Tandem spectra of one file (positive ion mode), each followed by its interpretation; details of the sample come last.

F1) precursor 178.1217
strong (>30%): 178.1216 [C11H16NO+ (precursor)]
medium (5-30%): 119.0485 [C8H7O+ loss of C3H9N] 58.0651 [C3H8N+]
weak (<5%): 91.0537 [C7H7+ loss of C4H9NO] 160.0749 146.0956 [C10H12N+ loss of CH4O] 160.1111 [C11H14N+ loss of H2O] 120.0801 [C8H10N+ loss of C3H6O] 88.0210 93.0567 133.1005 [C10H13+ loss of CH3NO] 59.0729 150.0901 136.0750 161.0948 148.1113 120.0514 150.1272
Call: The ion is C11H16NO+. Confidence 1.00. Observed at 3.1 min.

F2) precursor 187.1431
strong (>30%): 187.1431 [C9H19N2O2+ (precursor)]
medium (5-30%): 138.0906 [C8H12NO+ loss of CH7NO] 156.1011 [C8H14NO2+ loss of CH5N] 110.0958 [C7H12N+ loss of C2H7NO2]
weak (<5%): 95.0850 [C7H11+ loss of C2H8N2O2] 155.1171 [C8H15N2O+ loss of CH4O] 181.9498 163.9393 55.9344 170.1165 [C9H16NO2+ loss of NH3] 119.9745 109.1006 [C8H13+ loss of CH6N2O2] 105.9343 128.9502 123.0798 [C8H11O+ loss of CH8N2O] 93.0695 [C7H9+ loss of C2H10N2O2] 100.0753 [C5H10NO+ loss of C4H9NO] 152.0778
Call: The ion is C9H19N2O2+. Confidence 0.98. Observed at 3.2 min.

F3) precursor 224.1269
strong (>30%): 224.1268 [C12H18NO3+ (precursor)] 165.0537 [C9H9O3+ loss of C3H9N]
medium (5-30%): 93.0694 [C7H9+] 168.0646 [C8H10NO3+ loss of C4H8] 108.0438 [C6H6NO+] 121.0642 [C8H9O+] 58.0651 [C3H8N+] 79.0538 [C6H7+] 206.1166 [C12H16NO2+ loss of H2O] 124.0750 [C7H10NO+]
weak (<5%): 60.0807 [C3H10N+] 126.0543 [C6H8NO2+ loss of C6H10O] 206.1531 192.1004 [C11H14NO2+ loss of CH4O] 200.9714 82.0646 [C5H8N+] 155.9732 119.0485 [C8H7O+]
Call: The ion is C12H18NO3+. Confidence 0.99. Observed at 3.2 min.

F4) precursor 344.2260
strong (>30%): 89.0592 [C4H9O2+] 133.0852 [C6H13O3+] 327.1995 [C14H31O8+ loss of NH3]
medium (5-30%): 177.1111 [C8H17O4+] 72.1043
weak (<5%): 239.1471 283.1729 87.0433 221.1368 70.0649 107.0698 326.1960
Call: Best structure, with high confidence: heptaethylene glycol, OCCOCCOCCOCCOCCOCCOCCO (C14H30O8, [M+NH4]+). Confidence 0.96. Observed at 3.2 min.
Structure candidates for C14H30O8 [M+NH4]+, most likely first: heptaethylene glycol, OCCOCCOCCOCCOCCOCCOCCO 96% | none of these 4%

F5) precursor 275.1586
strong (>30%): 86.0959 [C5H12N+] 132.1012 [C6H14NO2+] 84.0439 [C4H6NO+]
medium (5-30%): 144.0648 [C6H10NO3+] 275.1606 [C12H23N2O5+ (precursor)] 258.1323 [C12H20NO5+ loss of NH3] 198.1114 [C10H16NO3+ loss of C2H7NO2] 212.1269 [C11H18NO3+ loss of CH5NO2] 116.0700 [C5H10NO2+]
weak (<5%): 69.0696 170.1165 [C9H16NO2+] 162.0749 257.1477 [C12H21N2O4+ loss of H2O]
Call: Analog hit: gamma-Glutamylleucine | CC(C)CC(N=C(O)CCC(N)C(=O)O)C(=O)O | [M+H]+ | delta +14.0157 | +CH2. Formula C12H22N2O5, [M+H]+. Suggests one more CH2 (methylated form or homolog). Observed at 3.2 min.

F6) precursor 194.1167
strong (>30%): 194.1165 [C11H16NO2+ (precursor)]
medium (5-30%): 135.0433 [C8H7O2+ loss of C3H9N] 134.0957 [C9H12N+ loss of C2H4O2] 58.0646 [C3H8N+]
weak (<5%): 170.9719 176.1058 [C11H14NO+ loss of H2O] 141.9696 162.1267 162.0542 176.1422 176.0693 149.1068 148.1110 [C10H14N+ loss of CH2O2] 89.0593 149.0591 [C9H9O2+ loss of C2H7N] 166.0850 [C9H12NO2+ loss of C2H4] 152.0695 [C8H10NO2+ loss of C3H6] 121.0641 [C8H9O+ loss of C3H7NO]
Call: Likely formula C11H15NO2 ([M+H]+, ion C11H16NO2+). Confidence 0.95. Observed at 3.2 min.

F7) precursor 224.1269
strong (>30%): 224.1268 [C12H18NO3+ (precursor)] 165.0538 [C9H9O3+ loss of C3H9N]
medium (5-30%): 93.0694 [C7H9+] 121.0641 [C8H9O+] 58.0651 [C3H8N+] 60.0807 [C3H10N+] 79.0538 [C6H7+]
weak (<5%): 206.1165 [C12H16NO2+ loss of H2O] 207.1481 200.9718 192.1011 [C11H14NO2+ loss of CH4O] 119.0485 [C8H7O+] 155.9736 91.0537 [C7H7+] 206.1519 177.9549 207.1004 182.9016
Call: The ion is C12H18NO3+. Confidence 1.00. Observed at 3.3 min.

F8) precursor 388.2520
strong (>30%): 89.0592 [C4H9O2+] 133.0852 [C6H13O3+]
medium (5-30%): 371.2255 [C16H35O9+ loss of NH3] 177.1112 [C8H17O4+]
weak (<5%): 87.0436 327.2001 221.1369 283.1739 107.0698 344.1988 131.0695 239.1474
Call: Best structure, with high confidence: Octaethylene glycol, OCCOCCOCCOCCOCCOCCOCCOCCO (C16H34O9, [M+NH4]+). Class: Organooxygen compounds. Confidence 0.91. Observed at 3.3 min.
Structure candidates for C16H34O9 [M+NH4]+, most likely first: Octaethylene glycol, OCCOCCOCCOCCOCCOCCOCCOCCO 91% | none of these 9%

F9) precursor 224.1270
strong (>30%): 224.1268 [C12H18NO3+ (precursor)] 165.0538 [C9H9O3+ loss of C3H9N]
medium (5-30%): 93.0694 [C7H9+] 59.0491 [C3H7O+] 121.0641 [C8H9O+] 58.0651 [C3H8N+] 60.0524 79.0538 [C6H7+] 60.0807 [C3H10N+] 104.0782 103.0749 [C5H11O2+]
weak (<5%): 206.1166 [C12H16NO2+ loss of H2O] 148.1038 206.1526 197.1275 155.9737 200.9715 119.0487 [C8H7O+]
Call: The ion is C12H18NO3+. Confidence 1.00. Observed at 3.4 min.

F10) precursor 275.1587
strong (>30%): 132.1012 [C6H14NO2+] 86.0960 [C5H12N+] 84.0439 [C4H6NO+]
medium (5-30%): 72.0804 144.0647 [C6H10NO3+] 258.1323 [C12H20NO5+ loss of NH3] 275.1596 [C12H23N2O5+ (precursor)] 198.1114 [C10H16NO3+ loss of C2H7NO2] 116.0700 [C5H10NO2+]
weak (<5%): 73.9441 73.9480 212.1261 [C11H18NO3+ loss of CH5NO2] 215.0809 86.0597 [C4H8NO+] 109.0636
Call: Level 3: related to the [M+H]+ ion of gamma-Glutamylleucine, CC(C)CC(N=C(O)CCC(N)C(=O)O)C(=O)O, with +CH2 (+14.0157 Da). That gives C12H22N2O5 ([M+H]+). Likely change: one more CH2 (methylated form or homolog). The formula is firmer than the structure. Observed at 3.4 min.

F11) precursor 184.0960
strong (>30%): 184.0959 [C9H14NO3+ (precursor)] 110.0594 [C6H8NO+ loss of C3H6O2] 152.0697 [C8H10NO2+ loss of CH4O] 124.0750 [C7H10NO+ loss of C2H4O2] 101.9493
medium (5-30%): 119.9597 84.9592 113.9630 166.0850 [C9H12NO2+ loss of H2O] 156.1010 [C8H14NO2+ loss of CO] 137.9702 114.9649 134.0593 [C8H8NO+ loss of CH6O2] 70.0648 [C4H8N+]
weak (<5%): 160.9861 117.9790 106.0647 [C7H8N+ loss of C2H6O3] 96.0802 [C6H10N+ loss of C3H4O3]
Call: The ion is C9H14NO3+. Confidence 1.00. Observed at 3.4 min.

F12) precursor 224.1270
strong (>30%): 224.1268 [C12H18NO3+ (precursor)] 165.0537 [C9H9O3+ loss of C3H9N]
medium (5-30%): 93.0694 [C7H9+] 121.0641 [C8H9O+] 206.1527 58.0651 [C3H8N+] 79.0538 [C6H7+] 60.0807 [C3H10N+] 188.1423
weak (<5%): 179.0460 206.1167 [C12H16NO2+ loss of H2O] 207.1566 197.1274 200.9715 91.0539 [C7H7+] 178.1212 [C11H16NO+ loss of CH2O2] 119.0486 [C8H7O+] 155.9736
Call: The ion is C12H18NO3+. Confidence 1.00. Observed at 3.5 min.

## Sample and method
Source given for the study: environmental samples
Material: algae extract
Extract: PPL solid-phase extraction
Method: laboratory 30
Title: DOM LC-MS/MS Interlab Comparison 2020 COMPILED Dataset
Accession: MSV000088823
